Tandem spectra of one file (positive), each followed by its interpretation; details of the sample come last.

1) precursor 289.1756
15-100%: 146.118 [C7H16NO2+ (loss of C6H9NO3)] 86.097 [C5H12N+] 84.045 [C4H6NO+] | 0-15%: 289.178 [C13H25N2O5+ (precursor)] 272.149 271.108 257.128 212.128 [C11H18NO3+ (loss of C2H7NO2)] 144.066 [C6H10NO3+ (loss of C7H15NO2)] 116.071 [C5H10NO2+ (loss of C8H15NO3)]
Assignment: Likely formula C13H24N2O5 ([M+H]+, ion C13H25N2O5+). Likely class: Carboxylic acids and derivatives. RT = 4.3 min.
Ranked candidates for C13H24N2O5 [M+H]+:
13% COC(=O)C(N)CCC(=O)NC(CC(C)C)C(=O)OC (in silico)
87% none of these

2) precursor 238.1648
15-100%: 145.086 [C7H13O3+ (loss of C3H11NO2)] 117.091 [C6H13O2+ (loss of C4H11NO3)] | 0-15%: 221.138 [C10H21O5+ (loss of NH3)] 206.118 206.081 178.085 162.111 147.088 105.055 [C4H9O3+ (loss of C6H15NO2)] 87.045 [C4H7O2+ (loss of C6H17NO3)]
Assignment: Likely formula C10H20O5 ([M+NH4]+, ion C10H24NO5+). RT = 4.3 min

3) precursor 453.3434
15-100%: 453.343 [C24H45N4O4+ (precursor)] 435.333 [C24H43N4O3+ (loss of H2O)] 322.249 209.165 [C12H21N2O+] 114.092 [C6H12NO+] 96.081 [C6H10N+] | 0-15%: 228.159 [C12H22NO3+] 227.175 [C12H23N2O2+] 226.191 [C12H24N3O+] 113.108 [C6H13N2+]
Assignment: Ion formula C24H45N4O4+; adduct and structure open. Likely class: Lactams. RT = 4.3 min

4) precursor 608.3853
15-100%: 177.112 [C8H17O4+] 133.086 [C6H13O3+] 89.060 [C4H9O2+] | 0-15%: 591.359 221.138 [C10H21O5+] 175.097 131.070 117.091 [C6H13O2+] 107.071 87.045 [C4H7O2+]
Assignment: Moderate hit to HO-PEG13-OH, O(CCOCCOCCOCCOCCOCCO)CCOCCOCCOCCOCCOCCOCCO; C26H54O14 as [M+NH4]+. The formula is firmer than the structure. RT = 4.4 min

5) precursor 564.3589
15-100%: 177.112 [C8H17O4+] 133.086 [C6H13O3+] 89.060 [C4H9O2+] | 0-15%: 547.332 283.175 221.138 [C10H21O5+] 175.096 [C8H15O4+] 131.070 [C6H11O3+] 117.091 [C6H13O2+] 87.045 [C4H7O2+]
Assignment: [M+NH4]+, C24H50O13, OCCOCCOCCOCCOCCOCCOCCOCCOCCOCCOCCOCCO, dodecaethylene glycol [level 2]. Belongs to Organic oxygen compounds > Organooxygen compounds. RT = 4.4 min

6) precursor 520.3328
15-100%: 133.086 [C6H13O3+] 89.060 [C4H9O2+] 87.045 [C4H7O2+] | 0-15%: 503.308 [C22H47O12+ (loss of NH3)] 212.119 197.081 177.112 [C8H17O4+] 151.075 131.070 [C6H11O3+] 117.055
Assignment: [M+NH4]+ of C22H46O12. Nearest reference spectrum undecaethylene glycol, OCCOCCOCCOCCOCCOCCOCCOCCOCCOCCOCCO; the fit is partial, so an isomer is as likely. Belongs to Organic oxygen compounds > Organooxygen compounds. RT = 4.4 min

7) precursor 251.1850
15-100%: 251.183 191.069 117.091 [C6H13O2+ (loss of C6H14O3)] | 0-15%: 205.085 191.106 175.133 [C9H19O3+ (loss of C3H8O2)] 173.096 163.075 159.080 145.065
Assignment: Likely formula C12H26O5 ([M+H]+, ion C12H27O5+). Likely class: Organooxygen compounds. RT = 4.4 min

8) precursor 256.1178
15-100%: 256.116 [C12H18NO5+ (precursor)] 224.092 [C11H14NO4+ (loss of CH4O)] 196.097 [C10H14NO3+ (loss of C2H4O2)] 192.065 [C10H10NO3+ (loss of C2H8O2)] 182.081 [C9H12NO3+ (loss of C3H6O2)] 164.070 [C9H10NO2+ (loss of C3H8O3)] 150.055 [C8H8NO2+ (loss of C4H10O3)] | 0-15%: 136.076 [C8H10NO+ (loss of C4H8O4)] 122.060 [C7H8NO+ (loss of C5H10O4)] 108.045 [C6H6NO+ (loss of C6H12O4)]
Assignment: Ion formula C12H18NO5+; adduct and structure open. RT = 4.4 min

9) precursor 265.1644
15-100%: 131.070 [C6H11O3+ (loss of C6H14O3)] 103.076 [C5H11O2+ (loss of C7H14O4)] | 0-15%: 247.106 247.060 205.084 175.133 159.080 117.091 [C6H13O2+ (loss of C6H12O4)] 115.076 85.065
Assignment: Likely formula C12H24O6 ([M+H]+, ion C12H25O6+). RT = 4.4 min.
Ranked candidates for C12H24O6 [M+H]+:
15% CC(O)COC(C)COC(C)COC(C)C(=O)O (in silico)
5% 2-[2-(2-hydroxypropoxy)propoxy]propyl 2-hydroxypropanoate, CC(O)COC(C)COC(C)COC(=O)C(C)O
3% 18-Crown-6, C1COCCOCCOCCOCCOCCO1
77% none of these

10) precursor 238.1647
15-100%: 145.086 [C7H13O3+ (loss of C3H11NO2)] | 0-15%: 221.138 [C10H21O5+ (loss of NH3)] 206.118 206.081 189.058 178.085 162.111 117.091 87.045 [C4H7O2+ (loss of C6H17NO3)] 85.065
Assignment: Likely formula C10H20O5 ([M+NH4]+, ion C10H24NO5+). RT = 4.4 min

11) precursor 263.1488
15-100%: 131.070 [C6H11O3+ (loss of C6H12O3)] 115.076 [C6H11O2+ (loss of C6H12O4)] 97.065 [C6H9O+ (loss of C6H14O5)] 75.045 [C3H7O2+ (loss of C9H16O4)] | 0-15%: 231.114 203.119 203.034 133.086 [C6H13O3+ (loss of C6H10O3)] 103.076 [C5H11O2+ (loss of C7H12O4)] 87.081 [C5H11O+ (loss of C7H12O5)]
Assignment: Likely formula C12H22O6 ([M+H]+, ion C12H23O6+). RT = 4.4 min

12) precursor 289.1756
15-100%: 146.117 [C7H16NO2+ (loss of C6H9NO3)] 86.097 [C5H12N+] 84.045 [C4H6NO+] | 0-15%: 289.176 [C13H25N2O5+ (precursor)] 272.149 271.108 212.128 [C11H18NO3+ (loss of C2H7NO2)] 184.133 144.065 [C6H10NO3+ (loss of C7H15NO2)] 116.071 [C5H10NO2+ (loss of C8H15NO3)]
Assignment: Likely formula C13H24N2O5 ([M+H]+, ion C13H25N2O5+). Likely class: Carboxylic acids and derivatives. RT = 4.4 min.
Ranked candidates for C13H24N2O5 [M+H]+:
13% COC(=O)C(N)CCC(=O)NC(CC(C)C)C(=O)OC (in silico)
87% none of these

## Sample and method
Source given for the study: environmental samples
Acquired on: Q Exactive
Preparation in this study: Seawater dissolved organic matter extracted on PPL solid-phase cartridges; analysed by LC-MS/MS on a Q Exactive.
This injection: extract: PPL solid phase extraction; material: seawater dissolved organic matter (PPL extract); setting: coastal survey (MBHUI)
Data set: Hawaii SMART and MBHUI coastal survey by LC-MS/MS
